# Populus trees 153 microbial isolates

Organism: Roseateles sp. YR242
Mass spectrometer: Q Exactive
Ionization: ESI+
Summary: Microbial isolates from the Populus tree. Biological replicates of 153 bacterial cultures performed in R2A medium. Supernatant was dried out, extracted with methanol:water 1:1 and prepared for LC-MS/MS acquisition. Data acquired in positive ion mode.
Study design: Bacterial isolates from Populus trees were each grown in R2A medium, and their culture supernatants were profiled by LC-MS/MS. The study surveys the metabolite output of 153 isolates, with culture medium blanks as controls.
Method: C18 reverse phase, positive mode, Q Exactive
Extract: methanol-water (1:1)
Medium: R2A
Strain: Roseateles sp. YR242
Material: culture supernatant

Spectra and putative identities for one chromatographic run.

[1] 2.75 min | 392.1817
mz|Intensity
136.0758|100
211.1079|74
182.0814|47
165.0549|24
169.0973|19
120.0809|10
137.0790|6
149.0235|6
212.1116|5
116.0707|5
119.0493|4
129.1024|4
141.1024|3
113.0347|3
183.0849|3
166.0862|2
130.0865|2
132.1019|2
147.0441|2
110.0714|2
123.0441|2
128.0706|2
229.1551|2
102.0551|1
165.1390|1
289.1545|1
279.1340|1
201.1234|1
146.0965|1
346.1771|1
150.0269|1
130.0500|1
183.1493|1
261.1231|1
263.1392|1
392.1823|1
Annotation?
C19H26N3O6+; most likely C19H25N3O6 as [M+H]+. No structure assigned.
Peak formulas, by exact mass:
  116.0707 = C5H10NO2+
  136.0758 = C8H10NO+
  149.0235 = C8H5O3+
  165.0549 = C9H9O3+
  169.0973 = C8H13N2O2+
  182.0814 = C9H12NO3+
  211.1079 = C10H15N2O3+
  392.1823 = precursor

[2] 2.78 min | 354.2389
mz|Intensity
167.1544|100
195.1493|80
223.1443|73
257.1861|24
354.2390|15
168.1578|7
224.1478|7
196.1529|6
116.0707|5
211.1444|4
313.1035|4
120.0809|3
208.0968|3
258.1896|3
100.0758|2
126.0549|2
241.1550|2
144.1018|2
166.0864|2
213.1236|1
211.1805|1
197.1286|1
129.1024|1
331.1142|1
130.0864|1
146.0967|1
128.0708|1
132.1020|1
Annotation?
C18H32N3O4+; most likely C18H31N3O4 as [M+H]+. No structure assigned. Class: Carboxylic acids and derivatives.
Peak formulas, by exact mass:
  116.0707 = C5H10NO2+
  167.1544 = C10H19N2+
  195.1493 = C11H19N2O+
  211.1444 = C11H19N2O2+
  223.1443 = C12H19N2O2+
  257.1861 = C13H25N2O3+ loss of C5H7NO
  354.2390 = precursor

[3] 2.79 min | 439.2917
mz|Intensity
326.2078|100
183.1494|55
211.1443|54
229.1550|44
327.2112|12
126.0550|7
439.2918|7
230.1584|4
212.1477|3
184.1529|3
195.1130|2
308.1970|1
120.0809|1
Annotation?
C22H39N4O5+; most likely C22H38N4O5 as [M+H]+. No structure assigned. Class: Polypeptides.
Chance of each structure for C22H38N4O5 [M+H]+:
  CC(C)CC(N)C(=O)N1CCCC1C(=O)N1CCCC1C(=O)NC(CC(C)C)C(=O)O (0.09)
  CCC(C)C(N)C(=O)N1CCCC1C(=O)N1CCCC1C(=O)NC(CC(C)C)C(=O)O (in silico) (0.07)
  CCC(C)C(NC(=O)C1CCCN1C(=O)C1CCCN1C(=O)C(N)CC(C)C)C(=O)O (in silico) (0.04)
  CCC(C)C(N)C(=O)N1CCCC1C(=O)N1CCCC1C(=O)NC(C(=O)O)C(C)CC (in silico) (0.04)
  not listed (0.76)
Peak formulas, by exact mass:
  126.0550 = C6H8NO2+
  183.1494 = C10H19N2O+
  211.1443 = C11H19N2O2+
  229.1550 = C11H21N2O3+
  326.2078 = C16H28N3O4+
  439.2918 = precursor

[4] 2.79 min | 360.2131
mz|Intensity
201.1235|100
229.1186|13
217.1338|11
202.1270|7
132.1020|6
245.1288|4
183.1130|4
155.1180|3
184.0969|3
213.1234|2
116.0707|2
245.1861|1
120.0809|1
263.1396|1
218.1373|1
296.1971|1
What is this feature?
C16H30N3O6+; most likely C16H29N3O6 as [M+H]+. No structure assigned.
Peak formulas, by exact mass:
  132.1020 = C6H14NO2+
  201.1235 = C9H17N2O3+
  217.1338 = C13H17N2O+
  229.1186 = C10H17N2O4+
  245.1288 = C14H17N2O2+

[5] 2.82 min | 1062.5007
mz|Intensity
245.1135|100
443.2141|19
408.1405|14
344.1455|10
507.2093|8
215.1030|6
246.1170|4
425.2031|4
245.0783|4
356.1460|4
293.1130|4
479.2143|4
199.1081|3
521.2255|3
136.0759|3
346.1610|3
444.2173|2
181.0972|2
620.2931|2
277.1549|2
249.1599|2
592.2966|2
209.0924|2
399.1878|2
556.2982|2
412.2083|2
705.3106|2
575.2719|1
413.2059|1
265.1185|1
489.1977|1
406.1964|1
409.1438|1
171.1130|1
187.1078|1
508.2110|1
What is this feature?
Unknown.

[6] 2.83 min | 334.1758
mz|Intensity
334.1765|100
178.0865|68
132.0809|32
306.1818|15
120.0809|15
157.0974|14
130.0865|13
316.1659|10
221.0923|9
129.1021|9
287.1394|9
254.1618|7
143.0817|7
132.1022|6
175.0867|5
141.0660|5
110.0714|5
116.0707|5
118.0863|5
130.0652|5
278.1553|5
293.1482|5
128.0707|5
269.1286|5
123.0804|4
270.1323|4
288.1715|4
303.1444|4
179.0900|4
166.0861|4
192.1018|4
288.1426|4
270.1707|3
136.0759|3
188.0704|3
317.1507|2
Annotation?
Best ion formula, uncertain: C17H24N3O4+.
Peak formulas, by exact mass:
  110.0714 = C5H8N3+
  116.0707 = C5H10NO2+
  118.0863 = C5H12NO2+
  123.0804 = C8H11O+
  128.0707 = C6H10NO2+
  130.0652 = C9H8N+
  130.0865 = C6H12NO2+
  132.0809 = C9H10N+
  132.1022 = C6H14NO2+
  136.0759 = C8H10NO+
  141.0660 = C6H9N2O2+
  143.0817 = C6H11N2O2+
  157.0974 = C7H13N2O2+
  166.0861 = C9H12NO2+
  175.0867 = C10H11N2O+
  178.0865 = C10H12NO2+
  192.1018 = C11H14NO2+
  221.0923 = C11H13N2O3+
  254.1618 = C13H22N2O3+•
  269.1286 = C16H17N2O2+ loss of CH7NO2
  287.1394 = C16H19N2O3+ loss of CH5NO
  288.1715 = C16H22N3O2+ loss of CH2O2
  306.1818 = C16H24N3O3+ loss of CO
  316.1659 = C17H22N3O3+ loss of H2O
  334.1765 = precursor

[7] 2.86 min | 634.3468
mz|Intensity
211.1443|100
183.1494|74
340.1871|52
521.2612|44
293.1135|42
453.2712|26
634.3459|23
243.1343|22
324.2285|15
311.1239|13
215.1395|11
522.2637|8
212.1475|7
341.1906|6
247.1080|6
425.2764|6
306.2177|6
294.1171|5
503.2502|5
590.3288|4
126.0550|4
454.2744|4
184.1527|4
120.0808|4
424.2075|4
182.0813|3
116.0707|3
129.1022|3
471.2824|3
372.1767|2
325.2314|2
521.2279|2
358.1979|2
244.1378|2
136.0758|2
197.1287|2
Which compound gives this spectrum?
C31H48N5O9+; most likely C31H47N5O9 as [M+H]+. No structure assigned. Class: Polypeptides.
Peak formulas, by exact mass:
  126.0550 = C6H8NO2+
  183.1494 = C10H19N2O+
  211.1443 = C11H19N2O2+
  215.1395 = C10H19N2O3+
  243.1343 = C11H19N2O4+
  247.1080 = C13H15N2O3+
  293.1135 = C14H17N2O5+
  306.2177 = C17H28N3O2+
  311.1239 = C14H19N2O6+
  324.2285 = C17H30N3O3+
  340.1871 = C16H26N3O5+
  453.2712 = C22H37N4O6+
  503.2502 = C25H35N4O7+
  521.2612 = C25H37N4O8+
  634.3459 = precursor

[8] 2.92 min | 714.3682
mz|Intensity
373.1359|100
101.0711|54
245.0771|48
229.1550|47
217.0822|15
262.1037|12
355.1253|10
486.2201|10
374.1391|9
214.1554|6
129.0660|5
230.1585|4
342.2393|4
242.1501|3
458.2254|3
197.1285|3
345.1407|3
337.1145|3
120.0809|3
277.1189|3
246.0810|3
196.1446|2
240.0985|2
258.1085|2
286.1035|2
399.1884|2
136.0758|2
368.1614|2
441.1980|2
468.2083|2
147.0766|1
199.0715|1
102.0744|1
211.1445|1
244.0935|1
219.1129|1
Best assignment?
No confident match or formula.

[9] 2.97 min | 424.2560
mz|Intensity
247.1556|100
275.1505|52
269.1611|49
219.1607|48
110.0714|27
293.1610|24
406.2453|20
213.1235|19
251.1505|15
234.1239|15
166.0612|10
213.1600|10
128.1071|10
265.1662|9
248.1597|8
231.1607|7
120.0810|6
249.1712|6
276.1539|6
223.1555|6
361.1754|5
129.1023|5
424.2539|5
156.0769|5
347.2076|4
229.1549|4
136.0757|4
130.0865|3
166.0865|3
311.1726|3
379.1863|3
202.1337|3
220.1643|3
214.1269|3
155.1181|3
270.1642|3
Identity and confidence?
C20H34N5O5+; most likely C20H33N5O5 as [M+H]+. No structure assigned.
Peak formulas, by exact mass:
  110.0714 = C5H8N3+
  128.1071 = C7H14NO+
  156.0769 = C6H10N3O2+
  166.0612 = C7H8N3O2+
  213.1235 = C10H17N2O3+
  213.1600 = C11H21N2O2+
  219.1607 = C12H19N4+
  223.1555 = C11H19N4O+
  231.1607 = C13H19N4+
  234.1239 = C12H16N3O2+
  247.1556 = C13H19N4O+
  249.1712 = C13H21N4O+
  251.1505 = C12H19N4O2+
  265.1662 = C13H21N4O2+
  269.1611 = C12H21N4O3+
  275.1505 = C14H19N4O2+
  293.1610 = C14H21N4O3+
  406.2453 = C20H32N5O4+ loss of H2O
  424.2539 = precursor

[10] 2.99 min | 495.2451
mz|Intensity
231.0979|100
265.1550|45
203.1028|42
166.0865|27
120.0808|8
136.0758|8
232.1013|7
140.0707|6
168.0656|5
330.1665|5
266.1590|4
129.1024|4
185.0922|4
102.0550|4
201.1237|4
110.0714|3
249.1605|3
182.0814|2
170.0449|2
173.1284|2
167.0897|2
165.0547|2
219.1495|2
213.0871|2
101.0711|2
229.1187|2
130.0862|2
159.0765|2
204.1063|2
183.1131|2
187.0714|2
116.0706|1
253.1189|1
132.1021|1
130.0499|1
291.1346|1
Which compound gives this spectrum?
C23H35N4O8+; most likely C23H34N4O8 as [M+H]+. No structure assigned.
Chance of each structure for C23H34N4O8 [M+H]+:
  CC(C)C(NC(=O)C(CCC(=O)O)NC(=O)C(N)C(C)O)C(=O)NC(Cc1ccccc1)C(=O)O (in silico) (0.17)
  not listed (0.83)
Peak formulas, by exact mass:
  136.0758 = C8H10NO+
  140.0707 = C7H10NO2+
  166.0865 = C9H12NO2+
  168.0656 = C8H10NO3+
  203.1028 = C8H15N2O4+
  231.0979 = C9H15N2O5+
  265.1550 = C14H21N2O3+
  330.1665 = C14H24N3O6+

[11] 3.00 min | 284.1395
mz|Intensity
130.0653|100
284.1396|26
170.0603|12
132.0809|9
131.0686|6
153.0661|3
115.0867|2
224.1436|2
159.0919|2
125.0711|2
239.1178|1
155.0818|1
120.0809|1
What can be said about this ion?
[M+H]+ of cyclo(L-Trp-L-Pro) (C16H17N3O2); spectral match. O=C1NC(Cc2c[nH]c3ccccc23)C(=O)N2CCCC12. Compound class: Carboxylic acids and derivatives.
Peak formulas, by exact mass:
  115.0867 = C5H11N2O+
  125.0711 = C6H9N2O+
  130.0653 = C9H8N+ indolylmethyl (quinolinium)
  132.0809 = C9H10N+
  153.0661 = C7H9N2O2+
  155.0818 = C7H11N2O2+
  159.0919 = C10H11N2+ tryptophan immonium
  170.0603 = C11H8NO+
  239.1178 = C15H15N2O+ loss of CH3NO
  284.1396 = precursor

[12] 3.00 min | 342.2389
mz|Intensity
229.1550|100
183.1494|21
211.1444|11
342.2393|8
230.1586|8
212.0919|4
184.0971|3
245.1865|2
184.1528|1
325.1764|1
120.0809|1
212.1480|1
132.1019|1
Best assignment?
diprotin A, CCC(C)C(N)C(=O)N1CCCC1C(=O)NC(C(=O)O)C(C)CC or a close isomer (C17H31N3O4, [M+H]+). Class: Carboxylic acids and derivatives.
Chance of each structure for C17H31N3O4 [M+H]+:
  diprotin A, CCC(C)C(N)C(=O)N1CCCC1C(=O)NC(C(=O)O)C(C)CC (0.19)
  Leu-Pro-Ile, CCC(C)C(NC(=O)C1CCCN1C(=O)C(N)CC(C)C)C(=O)O (0.07)
  Ile-Pro-Leu, CCC(C)C(N)C(=O)N1CCCC1C(=O)NC(CC(C)C)C(=O)O (0.06)
  Leu-Pro-Leu, CC(C)CC(N)C(=O)N1CCCC1C(=O)NC(CC(C)C)C(=O)O (0.05)
  not listed (0.63)
Peak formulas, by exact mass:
  183.1494 = C10H19N2O+
  211.1444 = C11H19N2O2+
  229.1550 = C11H21N2O3+
  342.2393 = precursor

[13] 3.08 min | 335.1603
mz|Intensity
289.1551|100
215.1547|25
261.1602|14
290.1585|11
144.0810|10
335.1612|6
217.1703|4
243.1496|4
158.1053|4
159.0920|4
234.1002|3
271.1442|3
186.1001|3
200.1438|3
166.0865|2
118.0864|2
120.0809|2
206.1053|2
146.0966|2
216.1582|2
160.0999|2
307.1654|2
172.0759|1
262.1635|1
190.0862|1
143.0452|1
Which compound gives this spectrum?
C17H23N2O5+; most likely C17H22N2O5 as [M+H]+. No structure assigned. Class: Carboxylic acids and derivatives.
Peak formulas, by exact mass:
  144.0810 = C10H10N+
  215.1547 = C14H19N2+
  217.1703 = C14H21N2+
  243.1496 = C15H19N2O+ loss of C2H4O4
  261.1602 = C15H21N2O2+ loss of C2H2O3
  289.1551 = C16H21N2O3+ loss of CH2O2
  335.1612 = precursor

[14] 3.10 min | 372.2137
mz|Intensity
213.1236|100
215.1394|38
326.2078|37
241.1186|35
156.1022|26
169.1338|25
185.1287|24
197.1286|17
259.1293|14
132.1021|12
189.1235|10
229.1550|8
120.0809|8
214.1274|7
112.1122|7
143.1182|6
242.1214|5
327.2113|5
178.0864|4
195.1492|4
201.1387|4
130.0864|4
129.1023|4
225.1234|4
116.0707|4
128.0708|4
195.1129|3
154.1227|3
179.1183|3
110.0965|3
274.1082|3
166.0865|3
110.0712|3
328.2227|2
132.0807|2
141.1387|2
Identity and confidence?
C17H30N3O6+; most likely C17H29N3O6 as [M+H]+. No structure assigned. Class: Carboxylic acids and derivatives.
Peak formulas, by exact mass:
  112.1122 = C7H14N+
  130.0864 = C6H12NO2+
  132.1021 = C6H14NO2+
  143.1182 = C7H15N2O+
  156.1022 = C8H14NO2+
  169.1338 = C9H17N2O+
  178.0864 = C10H12NO2+
  185.1287 = C9H17N2O2+
  189.1235 = C8H17N2O3+
  195.1492 = C11H19N2O+
  197.1286 = C10H17N2O2+
  201.1387 = C13H17N2+
  213.1236 = C10H17N2O3+
  215.1394 = C10H19N2O3+
  229.1550 = C11H21N2O3+
  241.1186 = C11H17N2O4+
  259.1293 = C11H19N2O5+
  326.2078 = C16H28N3O4+ loss of CH2O2

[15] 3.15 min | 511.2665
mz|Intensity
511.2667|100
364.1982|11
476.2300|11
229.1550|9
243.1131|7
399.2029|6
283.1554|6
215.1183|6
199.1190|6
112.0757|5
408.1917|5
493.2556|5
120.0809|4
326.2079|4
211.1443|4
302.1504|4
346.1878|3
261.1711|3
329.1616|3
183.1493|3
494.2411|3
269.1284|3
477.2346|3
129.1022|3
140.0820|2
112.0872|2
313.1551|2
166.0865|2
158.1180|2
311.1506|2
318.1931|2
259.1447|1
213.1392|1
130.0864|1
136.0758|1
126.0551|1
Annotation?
C26H35N6O5+; most likely C26H34N6O5 as [M+H]+. No structure assigned. Class: Polypeptides.
Peak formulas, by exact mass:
  112.0757 = C6H10NO+
  112.0872 = C5H10N3+
  126.0551 = C6H8NO2+
  130.0864 = C6H12NO2+
  136.0758 = C8H10NO+
  140.0820 = C6H10N3O+
  158.1180 = C8H16NO2+
  166.0865 = C9H12NO2+
  183.1493 = C10H19N2O+
  199.1190 = C8H15N4O2+
  211.1443 = C11H19N2O2+
  213.1392 = C14H17N2+
  215.1183 = C13H15N2O+
  229.1550 = C11H21N2O3+
  243.1131 = C14H15N2O2+
  259.1447 = C15H19N2O2+
  261.1711 = C14H21N4O+
  269.1284 = C16H17N2O2+
  302.1504 = C16H20N3O3+
  311.1506 = C17H19N4O2+
  313.1551 = C18H21N2O3+
  318.1931 = C16H24N5O2+
  326.2079 = C16H28N3O4+
  329.1616 = C17H21N4O3+
  346.1878 = C17H24N5O3+
  364.1982 = C17H26N5O4+
  399.2029 = C21H27N4O4+
  408.1917 = C23H26N3O4+
  476.2300 = C26H30N5O4+ loss of H2O + NH3
  493.2556 = C26H33N6O4+ loss of H2O
  494.2411 = C26H32N5O5+ loss of NH3
  511.2667 = precursor

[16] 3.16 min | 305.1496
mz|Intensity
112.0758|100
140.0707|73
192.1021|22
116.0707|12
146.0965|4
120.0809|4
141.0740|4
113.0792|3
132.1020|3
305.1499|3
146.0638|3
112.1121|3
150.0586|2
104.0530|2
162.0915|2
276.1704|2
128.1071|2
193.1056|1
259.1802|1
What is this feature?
C16H21N2O4+; most likely C16H20N2O4 as [M+H]+. No structure assigned. Class: Carboxylic acids and derivatives.
Chance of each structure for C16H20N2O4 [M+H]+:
  CC(=O)N1CCCC1C(=O)NC(Cc1ccccc1)C(=O)O (0.28)
  CC(=O)NC(Cc1ccccc1)C(=O)N1CCCC1C(=O)O (0.06)
  not listed (0.66)
Peak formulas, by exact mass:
  112.0758 = C6H10NO+
  116.0707 = C5H10NO2+
  140.0707 = C7H10NO2+
  192.1021 = C11H14NO2+
  305.1499 = precursor

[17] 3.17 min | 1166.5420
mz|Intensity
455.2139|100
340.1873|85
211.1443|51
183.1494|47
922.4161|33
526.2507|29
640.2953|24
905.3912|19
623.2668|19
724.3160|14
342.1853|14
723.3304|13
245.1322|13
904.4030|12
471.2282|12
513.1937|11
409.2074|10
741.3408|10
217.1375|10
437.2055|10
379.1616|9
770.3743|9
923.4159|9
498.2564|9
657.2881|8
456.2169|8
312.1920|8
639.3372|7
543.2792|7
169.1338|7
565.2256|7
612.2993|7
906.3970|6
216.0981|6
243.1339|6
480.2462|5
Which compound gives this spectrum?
No annotation.

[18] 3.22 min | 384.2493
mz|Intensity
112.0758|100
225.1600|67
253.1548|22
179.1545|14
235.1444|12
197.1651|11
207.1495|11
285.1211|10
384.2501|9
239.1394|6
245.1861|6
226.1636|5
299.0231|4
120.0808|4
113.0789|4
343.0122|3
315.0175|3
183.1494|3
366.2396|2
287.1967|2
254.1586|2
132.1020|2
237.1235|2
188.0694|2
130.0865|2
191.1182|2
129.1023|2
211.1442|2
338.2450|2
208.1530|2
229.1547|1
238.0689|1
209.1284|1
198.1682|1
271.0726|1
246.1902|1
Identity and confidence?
C19H34N3O5+; most likely C19H33N3O5 as [M+H]+. No structure assigned.
Peak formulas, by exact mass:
  112.0758 = C6H10NO+
  179.1545 = C11H19N2+
  197.1651 = C11H21N2O+
  207.1495 = C12H19N2O+
  225.1600 = C12H21N2O2+
  235.1444 = C13H19N2O2+
  239.1394 = C12H19N2O3+
  245.1861 = C12H25N2O3+
  253.1548 = C13H21N2O3+
  384.2501 = precursor
